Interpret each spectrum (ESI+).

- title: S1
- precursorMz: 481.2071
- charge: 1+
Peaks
233.1532 100 C15H21O2+, 215.1427 32 C15H19O+, 217.1583 26 C15H21O+, 187.1478 23 C14H19+, 173.0959 19 C12H13O+,
189.1271 19 C13H17O+, 203.1427 18 C14H19O+, 187.1116 14 C13H15O+, 175.1115 12 C12H15O+, 161.0959 11 C11H13O+,
145.1010 8 C11H13+, 159.1166 8 C12H15+, 109.0649 7 C7H9O+, 85.0289 6 C4H5O2+, 127.0389 6 C6H7O3+,
119.0855 6 C9H11+, 133.1010 5 C10H13+, 197.1322 5 C15H17+, 189.1632 5 C14H21+, 157.1009 4 C12H13+,
185.1323 4 C14H17+, 171.1165 4 C13H15+
Call: Composition C24H33O10+; not identified further. Likely class: Prenol lipids. (p = 0.99). tR 247 s.

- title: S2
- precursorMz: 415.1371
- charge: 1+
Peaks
191.0701 100 C11H11O3+, 397.1279 28 C22H21O7+ (H2O lost), 159.0440 23 C10H7O2+, 365.1018 17 C21H17O6+ (CH6O2 lost), 207.0651 16 C11H11O4+,
189.0545 15 C11H9O3+, 175.0389 9 C10H7O3+, 415.1377 8 C22H23O8+ (precursor), 193.0494 7 C10H9O4+, 190.0623 7,
147.0439 4 C9H7O2+
Call: Composition C22H23O8+; not identified further. This ion alone may not settle the call. (p = 0.93). tR 254 s.

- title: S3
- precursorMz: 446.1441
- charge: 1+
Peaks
335.0910 100 C20H15O5+, 207.0650 86 C11H11O4+, 223.0598 43 C11H11O5+, 325.1067 36 C19H17O5+, 205.0495 33 C11H9O4+,
175.0389 28 C10H7O3+, 307.0961 28 C19H15O4+, 193.0495 27 C10H9O4+, 209.0443 22 C10H9O5+, 281.1168 18 C18H17O3+,
275.0699 13, 379.0806 13 C21H15O7+ (CH9NO2 lost), 247.0750 11 C17H11O2+, 351.0858 11 C20H15O6+ (C2H9NO3 lost), 203.1795 10,
147.0440 10 C9H7O2+, 191.0339 9 C10H7O4+, 353.1016 8 C20H17O6+ (C2H7NO3 lost), 293.0807 8 C18H13O4+, 297.1123 8 C18H17O4+,
283.0959 7 C17H15O4+, 265.0858 7 C17H13O3+, 219.0807 6 C16H11O+, 361.0700 6 C21H13O6+ (CH11NO3 lost), 385.1279 6 C21H21O7+ (CH3NO2 lost),
371.1131 5 C20H19O7+ (C2H5NO2 lost), 165.0544 5 C9H9O3+, 319.0604 5 C19H11O5+, 237.0903 4 C16H13O2+, 367.1163 4
Call: Composition C22H24NO9+; not identified further. (p = 0.92). tR 250 s.

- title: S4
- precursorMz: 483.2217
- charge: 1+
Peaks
217.1586 100 C15H21O+, 235.1692 40 C15H23O2+, 199.1480 18 C15H19+, 201.1638 8 C15H21+, 157.1013 7 C12H13+,
159.1169 7 C12H15+, 85.0289 6 C4H5O2+, 189.1636 5 C14H21+, 127.0392 4 C6H7O3+, 145.1013 4 C11H13+,
119.0859 4 C9H11+
Call: Composition C24H35O10+; not identified further. Likely class: Prenol lipids. (p = 0.99). tR 253 s.

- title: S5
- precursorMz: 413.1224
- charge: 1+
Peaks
207.0651 100 C11H11O4+, 147.0440 46 C9H7O2+, 175.0389 42 C10H7O3+, 193.0495 29 C10H9O4+, 189.0547 28 C11H9O3+,
191.0704 20 C11H11O3+, 119.0494 18 C8H7O+, 223.0599 18 C11H11O5+, 161.0598 12 C10H9O2+, 205.0495 12 C11H9O4+,
363.0857 12 C21H15O6+ (CH6O2 lost), 179.0699 11 C10H11O3+, 161.0232 10 C9H5O3+, 131.0493 10 C9H7O+, 335.0911 9 C20H15O5+ (C2H6O3 lost),
303.0645 9 C19H11O4+, 381.0954 8, 293.0804 7 C18H13O4+, 191.0336 7 C10H7O4+, 165.0548 6 C9H9O3+,
91.0548 6 C7H7+, 173.0233 6, 275.0698 5 C18H11O3+, 331.0586 5, 201.1638 5,
321.0754 5 C19H13O5+ (C3H8O3 lost), 190.0623 5, 203.0702 5 C12H11O3+, 159.0442 4 C10H7O2+
Call: Composition C22H21O8+; not identified further. (p = 0.98). tR 246 s.

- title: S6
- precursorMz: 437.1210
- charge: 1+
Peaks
231.0625 100 C11H12NaO4+, 437.1217 61 C22H22NaO8+ (precursor), 229.0472 47 C11H10NaO4+, 409.1260 39 C21H22NaO7+ (CO lost), 405.0957 35 C21H18NaO7+ (CH4O lost),
199.0367 30 C10H8NaO3+, 231.0277 22, 393.0932 18, 419.1101 16 C22H20NaO7+ (H2O lost), 198.0290 15 C10H7NaO3+•,
201.1634 13, 377.1013 12, 95.0861 11 C7H11+, 197.0205 10 C10H6NaO3+, 109.1020 10 C8H13+,
203.1804 9, 203.0686 8 C10H12NaO3+, 189.1648 8, 135.1173 7 C10H15+, 187.1490 7 C14H19+,
133.1014 7 C10H13+, 121.1018 7 C9H13+, 261.1843 6, 387.0851 6, 373.0689 6,
391.1143 6 C21H20NaO6+ (CH2O2 lost), 107.0861 6 C8H11+, 224.0919 5, 81.0708 5 C6H9+, 365.1361 5 C20H22NaO5+ (C2O3 lost),
119.0862 5 C9H11+, 381.1303 5 C20H22NaO6+ (C2O2 lost), 202.0614 5, 147.1170 5 C11H15+, 175.1484 5,
391.3358 5
Call: Ion C22H22NaO8+, likely [M+Na]+ of C22H22O8; structure open. (p = 0.91). tR 255 s.

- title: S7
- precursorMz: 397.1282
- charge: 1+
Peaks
191.0702 100 C11H11O3+, 159.0440 32 C10H7O2+, 189.0546 20 C11H9O3+, 190.0623 13 C11H10O3+•, 365.1018 13 C21H17O6+ (CH4O lost),
397.1280 9 C22H21O7+ (precursor), 175.0389 7 C10H7O3+, 207.0649 4 C11H11O4+
Call: Composition C22H21O7+; not identified further. (p = 0.99) Co-elutes with S2, which gives this ion as a fragment: possibly formed in the source. tR 254 s.

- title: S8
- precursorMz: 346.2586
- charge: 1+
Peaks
275.2004 100 C18H27O2+ (H9NO3 lost), 173.1173 76 C9H17O3+, 195.1379 69, 155.1066 52 C9H15O2+, 81.0705 46 C6H9+,
107.0858 45 C8H11+, 109.1015 45 C8H13+, 149.1325 39 C11H17+, 133.1012 33 C10H13+, 125.0962 29 C8H13O+,
93.0704 28 C7H9+, 95.0860 26 C7H11+, 213.1481 26 C12H21O3+, 159.1168 24 C12H15+, 189.1121 22 C9H17O4+,
97.1016 21 C7H13+, 79.0548 20 C6H7+, 119.0857 20 C9H11+, 105.0702 18 C8H9+, 121.1014 18 C9H13+,
135.1168 18 C10H15+, 149.0961 18 C10H13O+, 147.1168 17 C11H15+, 91.0547 16 C7H7+, 177.1274 15 C12H17O+,
83.0861 15 C6H11+, 257.1899 14 C18H25O+ (H11NO4 lost), 293.2105 13 C18H29O3+ (2 H2O + NH3 lost), 145.1011 13 C11H13+, 131.0856 12 C10H11+,
117.0701 9 C9H9+, 97.0652 9 C6H9O+, 161.1321 8 C12H17+, 137.0961 8 C9H13O+, 111.0807 8 C7H11O+,
163.1117 8 C11H15O+
Call: Ion C18H36NO5+, likely [M+NH4]+ of C18H32O5; structure open. (p = 0.99). tR 253 s.

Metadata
Species: Stachytarpheta cayennensis
Acquired on: Q Exactive
Latitude and longitude as deposited: 21.63 N, 158.05 W
Extract: methanol-water (4:1)
Method: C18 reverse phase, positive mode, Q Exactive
Material: plant
Project: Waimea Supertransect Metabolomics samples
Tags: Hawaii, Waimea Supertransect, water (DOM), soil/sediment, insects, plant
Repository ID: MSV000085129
